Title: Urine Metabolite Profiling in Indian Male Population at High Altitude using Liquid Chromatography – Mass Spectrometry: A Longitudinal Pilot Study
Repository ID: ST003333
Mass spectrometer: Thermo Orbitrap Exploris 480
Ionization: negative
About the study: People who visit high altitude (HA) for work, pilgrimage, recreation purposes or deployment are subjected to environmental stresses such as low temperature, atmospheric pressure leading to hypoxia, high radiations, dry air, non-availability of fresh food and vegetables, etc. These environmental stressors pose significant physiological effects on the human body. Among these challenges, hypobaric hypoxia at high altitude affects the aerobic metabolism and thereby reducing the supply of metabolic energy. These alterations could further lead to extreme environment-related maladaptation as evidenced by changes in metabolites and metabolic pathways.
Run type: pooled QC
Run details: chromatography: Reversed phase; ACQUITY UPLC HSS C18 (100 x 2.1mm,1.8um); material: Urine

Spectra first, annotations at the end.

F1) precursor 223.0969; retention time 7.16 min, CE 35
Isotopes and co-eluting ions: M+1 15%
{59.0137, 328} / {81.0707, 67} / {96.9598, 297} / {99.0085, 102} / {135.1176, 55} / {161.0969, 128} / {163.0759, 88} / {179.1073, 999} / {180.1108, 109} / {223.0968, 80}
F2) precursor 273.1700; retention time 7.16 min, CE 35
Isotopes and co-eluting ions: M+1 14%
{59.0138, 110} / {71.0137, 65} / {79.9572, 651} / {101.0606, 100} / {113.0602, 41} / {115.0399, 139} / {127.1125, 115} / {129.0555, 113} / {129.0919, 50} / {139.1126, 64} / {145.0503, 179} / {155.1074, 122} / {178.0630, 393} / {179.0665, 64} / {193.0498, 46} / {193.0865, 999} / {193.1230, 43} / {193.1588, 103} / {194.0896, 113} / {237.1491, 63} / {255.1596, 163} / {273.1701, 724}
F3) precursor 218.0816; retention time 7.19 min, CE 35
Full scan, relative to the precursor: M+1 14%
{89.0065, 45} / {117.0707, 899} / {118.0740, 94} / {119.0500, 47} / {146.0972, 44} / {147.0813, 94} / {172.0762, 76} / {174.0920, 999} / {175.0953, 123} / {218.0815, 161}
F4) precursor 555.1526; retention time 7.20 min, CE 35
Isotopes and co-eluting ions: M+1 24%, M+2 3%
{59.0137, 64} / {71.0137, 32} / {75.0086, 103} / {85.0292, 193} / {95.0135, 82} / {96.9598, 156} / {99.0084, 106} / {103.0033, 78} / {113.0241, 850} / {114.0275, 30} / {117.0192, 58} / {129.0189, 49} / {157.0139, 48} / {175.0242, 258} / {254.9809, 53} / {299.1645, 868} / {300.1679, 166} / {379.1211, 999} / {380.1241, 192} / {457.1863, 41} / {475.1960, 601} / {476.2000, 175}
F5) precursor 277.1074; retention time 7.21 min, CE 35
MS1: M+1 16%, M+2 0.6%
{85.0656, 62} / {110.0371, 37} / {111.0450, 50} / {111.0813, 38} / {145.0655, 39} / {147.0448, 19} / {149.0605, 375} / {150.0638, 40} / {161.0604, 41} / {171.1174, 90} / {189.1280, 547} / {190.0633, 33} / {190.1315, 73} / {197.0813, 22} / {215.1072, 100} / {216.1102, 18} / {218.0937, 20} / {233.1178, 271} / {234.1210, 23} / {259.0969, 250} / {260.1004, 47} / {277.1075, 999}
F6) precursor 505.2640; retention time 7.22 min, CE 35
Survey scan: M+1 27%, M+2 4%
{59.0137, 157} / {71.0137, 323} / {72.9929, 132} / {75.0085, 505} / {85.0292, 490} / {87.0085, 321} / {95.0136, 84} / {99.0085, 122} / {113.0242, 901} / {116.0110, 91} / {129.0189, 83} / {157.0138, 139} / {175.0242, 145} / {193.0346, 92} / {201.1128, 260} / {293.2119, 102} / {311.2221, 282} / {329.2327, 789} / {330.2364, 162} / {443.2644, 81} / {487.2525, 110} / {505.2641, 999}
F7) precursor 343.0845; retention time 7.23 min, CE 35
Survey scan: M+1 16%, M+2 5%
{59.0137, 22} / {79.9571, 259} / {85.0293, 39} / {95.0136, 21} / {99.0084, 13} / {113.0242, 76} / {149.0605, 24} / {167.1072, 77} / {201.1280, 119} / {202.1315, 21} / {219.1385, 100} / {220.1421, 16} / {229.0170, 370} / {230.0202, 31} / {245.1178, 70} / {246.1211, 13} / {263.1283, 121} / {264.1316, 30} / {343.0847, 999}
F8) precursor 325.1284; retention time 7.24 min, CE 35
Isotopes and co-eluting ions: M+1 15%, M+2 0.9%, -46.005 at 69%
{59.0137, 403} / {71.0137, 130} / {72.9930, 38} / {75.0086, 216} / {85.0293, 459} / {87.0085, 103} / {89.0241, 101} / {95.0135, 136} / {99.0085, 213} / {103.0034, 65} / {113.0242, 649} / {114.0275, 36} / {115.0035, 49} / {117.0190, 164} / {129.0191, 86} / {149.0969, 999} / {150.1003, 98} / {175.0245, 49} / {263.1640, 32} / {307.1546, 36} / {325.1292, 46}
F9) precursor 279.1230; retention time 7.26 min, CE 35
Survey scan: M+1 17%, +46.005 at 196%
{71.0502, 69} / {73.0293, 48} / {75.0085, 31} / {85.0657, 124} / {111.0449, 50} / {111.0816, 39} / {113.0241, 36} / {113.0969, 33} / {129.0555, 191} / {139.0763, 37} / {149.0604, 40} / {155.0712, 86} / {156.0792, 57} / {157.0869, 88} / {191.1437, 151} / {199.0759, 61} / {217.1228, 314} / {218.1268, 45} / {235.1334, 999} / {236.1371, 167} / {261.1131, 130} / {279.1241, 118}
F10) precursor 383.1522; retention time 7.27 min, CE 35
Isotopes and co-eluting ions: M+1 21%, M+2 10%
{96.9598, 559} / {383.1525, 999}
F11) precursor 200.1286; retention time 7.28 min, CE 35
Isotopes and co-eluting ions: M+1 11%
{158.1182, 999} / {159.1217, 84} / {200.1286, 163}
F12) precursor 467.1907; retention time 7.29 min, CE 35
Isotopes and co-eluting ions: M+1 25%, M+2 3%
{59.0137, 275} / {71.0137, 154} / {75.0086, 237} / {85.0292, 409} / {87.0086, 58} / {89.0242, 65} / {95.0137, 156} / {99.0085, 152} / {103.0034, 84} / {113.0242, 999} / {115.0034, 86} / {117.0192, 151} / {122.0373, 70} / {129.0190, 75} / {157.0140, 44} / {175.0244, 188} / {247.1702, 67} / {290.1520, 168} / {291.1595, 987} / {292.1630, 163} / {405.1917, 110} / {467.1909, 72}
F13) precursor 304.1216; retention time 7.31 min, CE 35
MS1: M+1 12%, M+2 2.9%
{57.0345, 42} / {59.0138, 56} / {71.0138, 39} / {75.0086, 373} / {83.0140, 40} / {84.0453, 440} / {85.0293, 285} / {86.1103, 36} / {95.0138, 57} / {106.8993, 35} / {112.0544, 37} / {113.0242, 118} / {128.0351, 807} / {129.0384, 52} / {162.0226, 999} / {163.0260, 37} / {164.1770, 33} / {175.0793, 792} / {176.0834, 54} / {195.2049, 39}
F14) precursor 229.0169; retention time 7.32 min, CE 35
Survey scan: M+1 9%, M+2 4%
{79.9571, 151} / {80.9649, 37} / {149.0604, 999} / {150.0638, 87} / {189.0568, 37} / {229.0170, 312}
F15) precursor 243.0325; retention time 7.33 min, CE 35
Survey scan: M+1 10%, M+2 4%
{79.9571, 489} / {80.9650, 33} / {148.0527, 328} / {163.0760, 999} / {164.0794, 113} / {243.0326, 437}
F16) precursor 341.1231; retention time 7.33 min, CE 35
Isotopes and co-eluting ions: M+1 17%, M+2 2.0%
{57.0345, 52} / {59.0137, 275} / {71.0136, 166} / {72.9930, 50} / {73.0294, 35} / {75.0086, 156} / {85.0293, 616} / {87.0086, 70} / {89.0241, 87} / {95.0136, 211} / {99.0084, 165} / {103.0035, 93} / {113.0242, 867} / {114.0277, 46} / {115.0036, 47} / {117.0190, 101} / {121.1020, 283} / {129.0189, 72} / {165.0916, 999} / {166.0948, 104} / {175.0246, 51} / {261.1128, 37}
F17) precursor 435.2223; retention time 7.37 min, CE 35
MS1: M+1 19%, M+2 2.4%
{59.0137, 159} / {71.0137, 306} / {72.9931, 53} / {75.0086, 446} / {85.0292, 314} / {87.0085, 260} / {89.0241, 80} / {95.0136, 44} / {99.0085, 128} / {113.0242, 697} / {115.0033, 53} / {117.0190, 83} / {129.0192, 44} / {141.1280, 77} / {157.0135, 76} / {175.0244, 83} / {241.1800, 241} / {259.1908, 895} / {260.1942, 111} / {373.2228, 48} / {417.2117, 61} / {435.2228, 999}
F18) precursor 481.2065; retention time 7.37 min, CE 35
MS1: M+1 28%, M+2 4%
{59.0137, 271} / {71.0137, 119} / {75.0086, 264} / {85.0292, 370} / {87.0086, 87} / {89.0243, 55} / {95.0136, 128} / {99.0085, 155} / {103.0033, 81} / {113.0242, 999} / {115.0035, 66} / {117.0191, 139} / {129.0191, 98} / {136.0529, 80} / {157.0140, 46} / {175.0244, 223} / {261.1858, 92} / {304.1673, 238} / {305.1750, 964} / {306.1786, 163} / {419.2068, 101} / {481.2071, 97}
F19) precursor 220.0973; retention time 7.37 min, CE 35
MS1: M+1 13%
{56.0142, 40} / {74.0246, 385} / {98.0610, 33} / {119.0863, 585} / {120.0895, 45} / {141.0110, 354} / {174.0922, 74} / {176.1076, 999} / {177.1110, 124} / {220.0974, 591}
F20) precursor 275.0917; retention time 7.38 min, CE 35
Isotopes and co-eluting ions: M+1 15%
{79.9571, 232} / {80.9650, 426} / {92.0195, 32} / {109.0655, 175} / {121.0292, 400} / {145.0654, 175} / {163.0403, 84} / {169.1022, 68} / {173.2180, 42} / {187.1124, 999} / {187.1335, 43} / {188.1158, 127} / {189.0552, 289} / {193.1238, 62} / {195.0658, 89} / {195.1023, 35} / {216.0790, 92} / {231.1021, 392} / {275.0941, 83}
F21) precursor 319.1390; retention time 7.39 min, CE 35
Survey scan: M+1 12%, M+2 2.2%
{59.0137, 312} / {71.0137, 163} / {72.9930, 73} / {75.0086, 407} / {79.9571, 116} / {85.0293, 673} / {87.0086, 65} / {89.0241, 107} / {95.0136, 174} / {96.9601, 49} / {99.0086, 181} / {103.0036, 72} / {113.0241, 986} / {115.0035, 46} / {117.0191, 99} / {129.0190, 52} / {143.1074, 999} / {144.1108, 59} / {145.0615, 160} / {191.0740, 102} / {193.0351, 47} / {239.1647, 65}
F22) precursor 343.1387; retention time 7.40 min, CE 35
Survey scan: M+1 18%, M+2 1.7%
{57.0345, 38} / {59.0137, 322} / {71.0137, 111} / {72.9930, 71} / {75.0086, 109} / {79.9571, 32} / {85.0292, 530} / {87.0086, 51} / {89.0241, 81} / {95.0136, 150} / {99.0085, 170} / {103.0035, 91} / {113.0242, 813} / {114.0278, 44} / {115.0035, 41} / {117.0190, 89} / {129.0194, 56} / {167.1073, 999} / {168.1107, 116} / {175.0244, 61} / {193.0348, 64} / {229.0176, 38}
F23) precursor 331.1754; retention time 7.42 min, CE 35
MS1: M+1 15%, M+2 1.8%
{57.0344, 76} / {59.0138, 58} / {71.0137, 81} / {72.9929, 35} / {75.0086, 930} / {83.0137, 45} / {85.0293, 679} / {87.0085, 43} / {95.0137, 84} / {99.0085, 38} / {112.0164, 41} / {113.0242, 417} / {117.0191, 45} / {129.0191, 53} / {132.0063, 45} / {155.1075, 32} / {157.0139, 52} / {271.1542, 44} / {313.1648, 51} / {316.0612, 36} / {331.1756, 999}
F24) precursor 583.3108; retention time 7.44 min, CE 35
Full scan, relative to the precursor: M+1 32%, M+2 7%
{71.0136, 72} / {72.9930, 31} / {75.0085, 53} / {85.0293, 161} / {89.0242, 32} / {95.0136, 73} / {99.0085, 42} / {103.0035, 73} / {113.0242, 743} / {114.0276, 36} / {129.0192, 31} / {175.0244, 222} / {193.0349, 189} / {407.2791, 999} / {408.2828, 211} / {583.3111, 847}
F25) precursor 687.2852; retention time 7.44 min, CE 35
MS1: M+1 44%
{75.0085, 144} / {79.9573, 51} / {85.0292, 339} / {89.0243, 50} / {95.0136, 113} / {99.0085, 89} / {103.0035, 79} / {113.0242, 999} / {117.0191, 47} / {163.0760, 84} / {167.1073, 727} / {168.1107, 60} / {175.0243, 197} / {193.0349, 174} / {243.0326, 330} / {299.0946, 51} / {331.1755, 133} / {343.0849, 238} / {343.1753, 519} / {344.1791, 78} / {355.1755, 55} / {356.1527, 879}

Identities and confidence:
F1 (223.0969): Ion C12H15O4-, likely [M-H]- of C12H16O4; structure open. Confidence 0.99.
Peak assignments: m/z 59.0137 C2H3O2- | m/z 81.0707 C6H9- | m/z 99.0085 C4H3O3- | m/z 135.1176 C10H15- (C2O4 lost) | m/z 161.0969 C11H13O- (CH2O3 lost) | m/z 163.0759 C10H11O2- (C2H4O2 lost) | m/z 179.1073 C11H15O2- (CO2 lost) | m/z 223.0968 precursor
F2 (273.1700): Ion C14H25O5-, likely [M-H]- of C14H26O5; structure open.
Peak assignments: m/z 59.0138 C2H3O2- | m/z 71.0137 C3H3O2- | m/z 101.0606 C5H9O2- | m/z 113.0602 C6H9O2- | m/z 115.0399 C5H7O3- | m/z 127.1125 C8H15O- | m/z 129.0555 C6H9O3- | m/z 129.0919 C7H13O2- | m/z 139.1126 C9H15O- | m/z 145.0503 C6H9O4- | m/z 155.1074 C9H15O2- | m/z 193.0865 C11H13O3- (C3H12O2 lost) | m/z 193.1230 C12H17O2- (C2H8O3 lost) | m/z 193.1588 C13H21O- (CH4O4 lost) | m/z 237.1491 C14H21O3- (2 H2O lost) | m/z 255.1596 C14H23O4- (H2O lost) | m/z 273.1701 precursor
F3 (218.0816): The ion is C12H12NO3-. Confidence 1.00.
Peak assignments: m/z 117.0707 C9H9- | m/z 119.0500 C8H7O- (C4H5NO2 lost) | m/z 146.0972 C10H12N- (C2O3 lost) | m/z 147.0813 C10H11O- (C2HNO2 lost) | m/z 172.0762 C11H10NO- (CH2O2 lost) | m/z 174.0920 C11H12NO- (CO2 lost) | m/z 218.0815 precursor
F4 (555.1526): The ion is C25H31O12S-. Confidence 0.97.
Peak assignments: m/z 59.0137 C2H3O2- | m/z 75.0086 C2H3O3- | m/z 85.0292 C4H5O2- | m/z 95.0135 C5H3O2- | m/z 96.9598 HO4S- | m/z 99.0084 C4H3O3- | m/z 103.0033 C3H3O4- | m/z 113.0241 C5H5O3- | m/z 117.0192 C4H5O4- | m/z 129.0189 C5H5O4- | m/z 157.0139 C6H5O5- | m/z 175.0242 C6H7O6- | m/z 254.9809 C6H7O9S- | m/z 299.1645 C19H23O3- | m/z 379.1211 C19H23O6S- | m/z 457.1863 C25H29O8- (H2O4S lost) | m/z 475.1960 C25H31O9- (SO3 lost)
F5 (277.1074): The ion is C15H17O5-. May be an in-source fragment.
Peak assignments: m/z 85.0656 C5H9O- | m/z 111.0450 C6H7O2- | m/z 111.0813 C7H11O- | m/z 145.0655 C10H9O- | m/z 149.0605 C9H9O2- | m/z 161.0604 C10H9O2- | m/z 171.1174 C13H15- | m/z 189.1280 C13H17O- (C2O4 lost) | m/z 215.1072 C14H15O2- (CH2O3 lost) | m/z 233.1178 C14H17O3- (CO2 lost) | m/z 259.0969 C15H15O4- (H2O lost) | m/z 277.1075 precursor
F6 (505.2640): Ion C24H41O11-, likely [M-H]- of C24H42O11; structure open.
Peak assignments: m/z 59.0137 C2H3O2- | m/z 71.0137 C3H3O2- | m/z 72.9929 C2HO3- | m/z 75.0085 C2H3O3- | m/z 85.0292 C4H5O2- | m/z 87.0085 C3H3O3- | m/z 95.0136 C5H3O2- | m/z 99.0085 C4H3O3- | m/z 113.0242 C5H5O3- | m/z 129.0189 C5H5O4- | m/z 157.0138 C6H5O5- | m/z 175.0242 C6H7O6- | m/z 193.0346 C6H9O7- | m/z 201.1128 C10H17O4- | m/z 293.2119 C18H29O3- | m/z 311.2221 C18H31O4- | m/z 329.2327 C18H33O5- | m/z 443.2644 C23H39O8- (CH2O3 lost) | m/z 487.2525 C24H39O10- (H2O lost) | m/z 505.2641 precursor
F7 (343.0845): Ion C15H19O7S-, likely [M-H]- of C15H20O7S; structure open. Confidence 0.98.
Peak assignments: m/z 59.0137 C2H3O2- | m/z 85.0293 C4H5O2- | m/z 95.0136 C5H3O2- | m/z 113.0242 C5H5O3- | m/z 149.0605 C9H9O2- | m/z 167.1072 C10H15O2- | m/z 201.1280 C14H17O- | m/z 219.1385 C14H19O2- | m/z 229.0170 C9H9O5S- | m/z 245.1178 C15H17O3- (H2O4S lost) | m/z 263.1283 C15H19O4- (SO3 lost) | m/z 343.0847 precursor
Structure candidates for C15H20O7S [M-H]-, most likely first: gamma-CEHC sulfate, Cc1c(OS(=O)(=O)O)cc2c(c1C)OC(C)(CCC(=O)O)CC2, p=0.15 | something else, p=0.85
F8 (325.1284): The ion is C16H21O7-.
Peak assignments: m/z 59.0137 C2H3O2- | m/z 71.0137 C3H3O2- | m/z 75.0086 C2H3O3- | m/z 85.0293 C4H5O2- | m/z 87.0085 C3H3O3- | m/z 89.0241 C3H5O3- | m/z 95.0135 C5H3O2- | m/z 99.0085 C4H3O3- | m/z 103.0034 C3H3O4- | m/z 113.0242 C5H5O3- | m/z 115.0035 C4H3O4- | m/z 117.0190 C4H5O4- | m/z 129.0191 C5H5O4- | m/z 149.0969 C10H13O- | m/z 175.0245 C6H7O6- | m/z 325.1292 precursor
F9 (279.1230): Ion C15H19O5-, likely [M-H]- of C15H20O5; structure open.
Peak assignments: m/z 71.0502 C4H7O- | m/z 73.0293 C3H5O2- | m/z 85.0657 C5H9O- | m/z 111.0449 C6H7O2- | m/z 129.0555 C6H9O3- | m/z 149.0604 C9H9O2- | m/z 155.0712 C8H11O3- | m/z 157.0869 C8H13O3- | m/z 191.1437 C13H19O- (C2O4 lost) | m/z 199.0759 C13H11O2- (C2H8O3 lost) | m/z 217.1228 C14H17O2- (CH2O3 lost) | m/z 235.1334 C14H19O3- (CO2 lost) | m/z 261.1131 C15H17O4- (H2O lost) | m/z 279.1241 precursor
F10 (383.1522): Ion C19H27O6S-, likely [M-H]- of C19H28O6S; structure open.
Peak assignments: m/z 96.9598 HO4S- | m/z 383.1525 precursor
Structure candidates for C19H28O6S [M-H]-, most likely first: 3beta-sulfooxy-16alpha-hydroxy-androst-5-en-17-one, CC12CCC3C(CC=C4CC(OS(=O)(=O)O)CCC43C)C1CC(O)C2=O, p=0.22 | CC12CCC3C(C(O)C=C4CC(OS(=O)(=O)O)CCC43C)C1CCC2=O, p=0.06 | 11-ketoetiocholanolone sulfate, CC12CC(=O)C3C(CCC4CC(OS(=O)(=O)O)CCC43C)C1CCC2=O, p=0.05 | 19-hydroxy-17-oxoandrost-5-en-3-yl sulfuric acid, CC12CCC3C(CC=C4CC(OS(=O)(=O)O)CCC43CO)C1CCC2=O, p=0.04 | CC12CCC3C(CC=C4CC(O)(OS(=O)(=O)O)CCC43C)C1CCC2=O, p=0.04 | something else, p=0.59
F11 (200.1286): Ion C10H18NO3-, likely [M-H]- of C10H19NO3; structure open. Confidence 0.99.
Peak assignments: m/z 158.1182 C8H16NO2- (C2H2O lost) | m/z 200.1286 precursor
Structure candidates for C10H19NO3 [M-H]-, most likely first: N-Acetylaminooctanoic acid, CCCCCCC(NC(C)=O)C(=O)O, p=0.43 | 2-acetamido-6-methylheptanoic acid, CC(=O)NC(CCCC(C)C)C(=O)O, p=0.05 | 2-acetamido-5,5-dimethylhexanoic acid, CC(=O)NC(CCC(C)(C)C)C(=O)O, p=0.04 | something else, p=0.48
F12 (467.1907): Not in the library, but it fragments like alpha-CEHC glucuronide (Cc1c(C)c2c(c(C)c1OC1OC(C(=O)O)C(O)C(O)C1O)CCC(C)(CCC(=O)O)O2) offset by +14.0157 = +CH2. Ion C23H31O10-, neutral C23H32O10. The link is tentative.
Peak assignments: m/z 59.0137 C2H3O2- | m/z 71.0137 C3H3O2- | m/z 75.0086 C2H3O3- | m/z 85.0292 C4H5O2- | m/z 87.0086 C3H3O3- | m/z 89.0242 C3H5O3- | m/z 95.0137 C5H3O2- | m/z 99.0085 C4H3O3- | m/z 103.0034 C3H3O4- | m/z 113.0242 C5H5O3- | m/z 117.0192 C4H5O4- | m/z 129.0190 C5H5O4- | m/z 175.0244 C6H7O6- | m/z 247.1702 C16H23O2- | m/z 290.1520 C17H22O4-• | m/z 291.1595 C17H23O4- | m/z 467.1909 precursor
F13 (304.1216): The ion is C13H22NO5S-.
Peak assignments: m/z 57.0345 C3H5O- | m/z 59.0138 C2H3O2- | m/z 75.0086 C2H3O3- | m/z 83.0140 C4H3O2- | m/z 84.0453 C4H6NO- | m/z 85.0293 C4H5O2- | m/z 95.0138 C5H3O2- | m/z 113.0242 C5H5O3- | m/z 128.0351 C5H6NO3- | m/z 162.0226 C5H8NO3S- | m/z 175.0793 C8H15O2S-
F14 (229.0169): The ion is C9H9O5S-. Class: Organic sulfuric acids and derivatives.
Peak assignments: m/z 149.0604 C9H9O2- (SO3 lost) | m/z 229.0170 precursor
F15 (243.0325): Ion C10H11O5S-, likely [M-H]- of C10H12O5S; structure open. Class: Organic sulfuric acids and derivatives.
Peak assignments: m/z 148.0527 C9H8O2-• | m/z 163.0760 C10H11O2- (SO3 lost) | m/z 243.0326 precursor
Structure candidates for C10H12O5S [M-H]-, most likely first: eugenol sulfate, C=CCc1ccc(OS(=O)(=O)O)c(OC)c1, p=0.37 | something else, p=0.63
F16 (341.1231): Ion C16H21O8-, likely [M-H]- of C16H22O8; structure open.
Peak assignments: m/z 57.0345 C3H5O- | m/z 59.0137 C2H3O2- | m/z 71.0136 C3H3O2- | m/z 72.9930 C2HO3- | m/z 75.0086 C2H3O3- | m/z 85.0293 C4H5O2- | m/z 87.0086 C3H3O3- | m/z 89.0241 C3H5O3- | m/z 95.0136 C5H3O2- | m/z 99.0084 C4H3O3- | m/z 103.0035 C3H3O4- | m/z 113.0242 C5H5O3- | m/z 115.0036 C4H3O4- | m/z 117.0190 C4H5O4- | m/z 121.1020 C9H13- | m/z 129.0189 C5H5O4- | m/z 165.0916 C10H13O2- | m/z 175.0246 C6H7O6-
F17 (435.2223): Ion C20H35O10-, likely [M-H]- of C20H36O10; structure open. Confidence 0.99.
Peak assignments: m/z 59.0137 C2H3O2- | m/z 71.0137 C3H3O2- | m/z 72.9931 C2HO3- | m/z 75.0086 C2H3O3- | m/z 85.0292 C4H5O2- | m/z 87.0085 C3H3O3- | m/z 89.0241 C3H5O3- | m/z 95.0136 C5H3O2- | m/z 99.0085 C4H3O3- | m/z 113.0242 C5H5O3- | m/z 115.0033 C4H3O4- | m/z 117.0190 C4H5O4- | m/z 129.0192 C5H5O4- | m/z 141.1280 C9H17O- | m/z 157.0135 C6H5O5- | m/z 175.0244 C6H7O6- | m/z 241.1800 C14H25O3- | m/z 259.1908 C14H27O4- | m/z 373.2228 C19H33O7- (CH2O3 lost) | m/z 417.2117 C20H33O9- (H2O lost) | m/z 435.2228 precursor
F18 (481.2065): Level 3: related to the [M-H]- ion of estriol 3-glucuronide, CC12CCC3c4ccc(OC5OC(C(=O)O)C(O)C(O)C5O)cc4CCC3C1CC(O)C2O, with +H2O (+18.0106 Da). Ion formula C24H33O10-. Suggests water added: a hydrated form, or a less dehydrated ion of the same compound. The scaffold is a hypothesis.
Peak assignments: m/z 59.0137 C2H3O2- | m/z 71.0137 C3H3O2- | m/z 75.0086 C2H3O3- | m/z 85.0292 C4H5O2- | m/z 87.0086 C3H3O3- | m/z 89.0243 C3H5O3- | m/z 95.0136 C5H3O2- | m/z 99.0085 C4H3O3- | m/z 103.0033 C3H3O4- | m/z 113.0242 C5H5O3- | m/z 115.0035 C4H3O4- | m/z 117.0191 C4H5O4- | m/z 129.0191 C5H5O4- | m/z 157.0140 C6H5O5- | m/z 175.0244 C6H7O6- | m/z 305.1750 C18H25O4- | m/z 481.2071 precursor
F19 (220.0973): The ion is C12H14NO3-.
Peak assignments: m/z 74.0246 C2H4NO2- | m/z 119.0863 C9H11- | m/z 174.0922 C11H12NO- (CH2O2 lost) | m/z 176.1076 C11H14NO- (CO2 lost) | m/z 220.0974 precursor
F20 (275.0917): Ion C15H15O5-, likely [M-H]- of C15H16O5; structure open. Confidence 0.95.
Peak assignments: m/z 109.0655 C7H9O- | m/z 121.0292 C7H5O2- | m/z 145.0654 C10H9O- | m/z 163.0403 C9H7O3- | m/z 169.1022 C13H13- | m/z 187.1124 C13H15O- (C2O4 lost) | m/z 189.0552 C11H9O3- (C4H6O2 lost) | m/z 195.0658 C10H11O4- (C5H4O lost) | m/z 231.1021 C14H15O3- (CO2 lost) | m/z 275.0941 precursor
F21 (319.1390): Ion C14H23O8-, likely [M-H]- of C14H24O8; structure open. Confidence 0.92.
Peak assignments: m/z 59.0137 C2H3O2- | m/z 71.0137 C3H3O2- | m/z 72.9930 C2HO3- | m/z 75.0086 C2H3O3- | m/z 85.0293 C4H5O2- | m/z 87.0086 C3H3O3- | m/z 89.0241 C3H5O3- | m/z 95.0136 C5H3O2- | m/z 99.0086 C4H3O3- | m/z 103.0036 C3H3O4- | m/z 113.0241 C5H5O3- | m/z 115.0035 C4H3O4- | m/z 117.0191 C4H5O4- | m/z 129.0190 C5H5O4- | m/z 143.1074 C8H15O2- | m/z 193.0351 C6H9O7-
F22 (343.1387): Ion C16H23O8-, likely [M-H]- of C16H24O8; structure open.
Peak assignments: m/z 59.0137 C2H3O2- | m/z 71.0137 C3H3O2- | m/z 72.9930 C2HO3- | m/z 75.0086 C2H3O3- | m/z 85.0292 C4H5O2- | m/z 87.0086 C3H3O3- | m/z 89.0241 C3H5O3- | m/z 95.0136 C5H3O2- | m/z 99.0085 C4H3O3- | m/z 103.0035 C3H3O4- | m/z 113.0242 C5H5O3- | m/z 115.0035 C4H3O4- | m/z 117.0190 C4H5O4- | m/z 129.0194 C5H5O4- | m/z 167.1073 C10H15O2- | m/z 175.0244 C6H7O6- | m/z 193.0348 C6H9O7-
F23 (331.1754): Ion C16H27O7-, likely [M-H]- of C16H28O7; structure open. Confidence 0.99.
Peak assignments: m/z 57.0344 C3H5O- | m/z 59.0138 C2H3O2- | m/z 71.0137 C3H3O2- | m/z 75.0086 C2H3O3- | m/z 83.0137 C4H3O2- | m/z 85.0293 C4H5O2- | m/z 87.0085 C3H3O3- | m/z 95.0137 C5H3O2- | m/z 99.0085 C4H3O3- | m/z 113.0242 C5H5O3- | m/z 117.0191 C4H5O4- | m/z 129.0191 C5H5O4- | m/z 157.0139 C6H5O5- | m/z 271.1542 C14H23O5- (C2H4O2 lost) | m/z 313.1648 C16H25O6- (H2O lost) | m/z 331.1756 precursor
Structure candidates for C16H28O7 [M-H]-, most likely first: CC1CCC(C(C)C)C(OC2OC(C(=O)O)C(O)C(O)C2O)C1, p=0.35 | something else, p=0.65
F24 (583.3108): The ion is C30H47O11-.
Peak assignments: m/z 71.0136 C3H3O2- | m/z 75.0085 C2H3O3- | m/z 85.0293 C4H5O2- | m/z 95.0136 C5H3O2- | m/z 99.0085 C4H3O3- | m/z 103.0035 C3H3O4- | m/z 113.0242 C5H5O3- | m/z 175.0244 C6H7O6- | m/z 193.0349 C6H9O7- | m/z 407.2791 C24H39O5- | m/z 583.3111 precursor
F25 (687.2852): Ion C32H47O16-, likely [M-H]- of C32H48O16; structure open.
Peak assignments: m/z 75.0085 C2H3O3- | m/z 85.0292 C4H5O2- | m/z 89.0243 C3H5O3- | m/z 95.0136 C5H3O2- | m/z 99.0085 C4H3O3- | m/z 103.0035 C3H3O4- | m/z 113.0242 C5H5O3- | m/z 117.0191 C4H5O4- | m/z 163.0760 C10H11O2- | m/z 167.1073 C10H15O2- | m/z 175.0243 C6H7O6- | m/z 193.0349 C6H9O7- | m/z 331.1755 C16H27O7- | m/z 343.1753 C17H27O7- | m/z 355.1755 C18H27O7-
